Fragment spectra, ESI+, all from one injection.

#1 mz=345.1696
123.0440: 100 C7H7O2+
163.0753: 50 C10H11O2+ loss of C10H14O3
280.2634: 40
165.0910: 34 C10H13O2+ loss of C10H12O3
298.2738: 20
135.0804: 18 C9H11O+
209.1171: 16 C12H17O3+ loss of C8H8O2
326.2687: 14
88.0393: 14
281.2676: 10
107.0855: 10 C8H11+
109.1012: 10 C8H13+
167.1067: 10 C10H15O2+ loss of C10H10O3
95.0856: 8 C7H11+
345.1684: 8 C20H25O5+ (precursor)
121.1012: 8 C9H13+
93.0699: 8 C7H9+
137.0598: 8 C8H9O2+
81.0699: 8 C6H9+
95.0492: 7 C6H7O+
125.0598: 7 C7H9O2+
327.1955: 7
187.1481: 6 C14H19+ loss of C6H6O5
145.1012: 6 C11H13+
97.0649: 6 C6H9O+
147.1168: 6 C11H15+ loss of C9H10O5
299.2771: 5
124.0474: 5
-> Ion formula C20H25O5+; adduct and structure open. (p = 1.00). Eluted at 5.1 min.

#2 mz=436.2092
436.2091: 100 C24H31NNaO5+ (precursor)
301.1432: 15 C18H21O4+ loss of C6H10NNaO
207.1013: 4 C12H15O3+
81.0699: 3 C6H9+
95.0855: 3 C7H11+
109.1013: 2 C8H13+
99.0805: 2 C6H11O+
93.0699: 2 C7H9+
107.0854: 2 C8H11+
133.1012: 2 C10H13+
121.1012: 2 C9H13+
119.0856: 2 C9H11+
147.1169: 2 C11H15+
145.1013: 1 C11H13+
159.1169: 1 C12H15+
67.0544: 1 C5H7+
105.0697: 1 C8H9+
271.2055: 1 C19H27O+ loss of C5H4NNaO4
69.0700: 1 C5H9+
123.1167: 1 C9H15+
157.1010: 1 C12H13+
281.1548: 1
83.0855: 1 C6H11+
135.1170: 1 C10H15+
161.1326: 1 C12H17+
97.0649: 1 C6H9O+
195.1011: 1 C11H15O3+
177.0891: 1 C9H14NaO2+
-> Ion formula C24H31NNaO5+; adduct and structure open. This ion alone may not settle the call. (p = 0.95). Eluted at 5.2 min.

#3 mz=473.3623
115.0753: 100 C6H11O2+
71.0492: 54 C4H7O+
123.1168: 27 C9H15+
109.1011: 27 C8H13+
121.1011: 26 C9H13+
455.3511: 26 C30H47O3+ loss of H2O
107.0855: 24 C8H11+
95.0855: 23 C7H11+
135.1167: 20 C10H15+
133.1011: 19 C10H13+
147.1167: 18 C11H15+
437.3409: 17 C30H45O2+ loss of 2 H2O
127.1116: 16 C8H15O+
329.2475: 16 C22H33O2+ loss of C8H16O2
97.0648: 15 C6H9O+
159.1167: 15 C12H15+
81.0698: 14 C6H9+
359.2943: 14 C24H39O2+ loss of C6H10O2
167.1066: 13 C10H15O2+
143.1066: 12 C8H15O2+
261.1847: 12 C17H25O2+
69.0700: 12 C5H9+
189.1638: 12 C14H21+
223.1687: 11 C14H23O2+
97.1012: 11 C7H13+
83.0855: 10 C6H11+
93.0698: 10 C7H9+
173.1324: 10 C13H17+
-> Ion formula C30H49O4+; adduct and structure open. (p = 1.00). Eluted at 5.0 min.

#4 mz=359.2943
163.0753: 100 C10H11O2+ loss of C14H28
123.1168: 63 C9H15+
109.1012: 44 C8H13+
121.1012: 36 C9H13+
135.1168: 34 C10H15+
359.2943: 32 C24H39O2+ (precursor)
81.0699: 32 C6H9+
107.0855: 31 C8H11+
95.0855: 29 C7H11+
135.0805: 29 C9H11O+
137.0598: 26 C8H9O2+
167.1067: 22 C10H15O2+ loss of C14H24
197.0808: 20
93.0699: 18 C7H9+
97.1012: 17 C7H13+
217.1950: 15 C16H25+ loss of C8H14O2
149.1325: 14 C11H17+
231.2107: 14 C17H27+ loss of C7H12O2
123.0441: 13 C7H7O2+
289.2163: 12 C19H29O2+ loss of C5H10
137.1326: 12 C10H17+
69.0699: 11 C5H9+
67.0544: 11 C5H7+
272.0804: 10
133.1011: 10 C10H13+
119.0855: 10 C9H11+
83.0855: 10 C6H11+
181.1222: 10 C11H17O2+ loss of C13H22
-> Ion formula C24H39O2+; adduct and structure open. (p = 0.99). Eluted at 5.0 min.

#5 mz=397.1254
219.0628: 100 C10H12NaO4+ loss of C10H10O3
179.0703: 57 C10H11O3+
201.0522: 51 C10H10NaO3+ loss of C10H12O4
220.0662: 7
260.0894: 6
167.1068: 5 C10H15O2+
95.0856: 4 C7H11+
242.0783: 4
-> Likely formula C20H22O7 ([M+Na]+, ion C20H22NaO7+). (p = 0.97). Eluted at 5.0 min.

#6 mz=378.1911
165.0910: 100 C10H13O2+
123.0440: 75 C7H7O2+
137.0597: 42 C8H9O2+
361.1639: 34 C20H25O6+ loss of NH3
190.0862: 29 C11H12NO2+ loss of C9H16O4
197.0808: 23 C10H13O4+ loss of C10H15NO2
105.0699: 16 C8H9+
161.1325: 12 C12H17+
119.0856: 11 C9H11+
109.1012: 9 C8H13+
148.0754: 9
147.0804: 8 C10H11O+
95.0491: 8 C6H7O+
145.1012: 8 C11H13+
95.0856: 8 C7H11+
183.1015: 8 C10H15O3+ loss of C10H13NO3
107.0855: 7 C8H11+
147.1168: 7 C11H15+
166.0944: 7
81.0699: 7 C6H9+
121.1012: 7 C9H13+
360.0870: 6
187.1481: 6 C14H19+ loss of C6H9NO6
331.2061: 6
159.1168: 6 C12H15+
93.0700: 6 C7H9+
133.1012: 6 C10H13+
343.1905: 6
-> Ion formula C20H28NO6+; adduct and structure open. (p = 1.00). Eluted at 5.2 min.

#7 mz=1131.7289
474.2932: 100
577.3561: 76
365.2040: 64
492.3037: 27
430.3033: 17
376.2201: 13
475.2963: 12
578.3591: 10
252.1203: 6
366.2073: 5
251.1364: 5
100.1120: 4 C6H14N+
-> Ion formula C56H100N8NaO14+; adduct and structure open. Likely class: Carboxylic acids and derivatives. (p = 0.94). Eluted at 4.8 min.

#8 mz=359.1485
163.0753: 100 C10H11O2+ loss of C10H12O4
137.0597: 30 C8H9O2+
135.0804: 27 C9H11O+
197.0808: 27 C10H13O4+ loss of C10H10O2
107.0855: 9 C8H11+
164.0787: 6
-> Likely formula C20H22O6 ([M+H]+, ion C20H23O6+). (p = 0.71). Eluted at 4.9 min.

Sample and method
Source: Alternaria
MS platform: Q Exactive
Study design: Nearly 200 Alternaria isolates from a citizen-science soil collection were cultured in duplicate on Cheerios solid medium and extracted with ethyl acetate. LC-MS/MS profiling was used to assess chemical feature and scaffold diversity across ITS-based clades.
Material: fungal culture extract
Extract: ethyl acetate
Time: 3 weeks
Method: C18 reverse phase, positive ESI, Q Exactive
Data set: Chemical and Genetic Fungal Diversity
Repository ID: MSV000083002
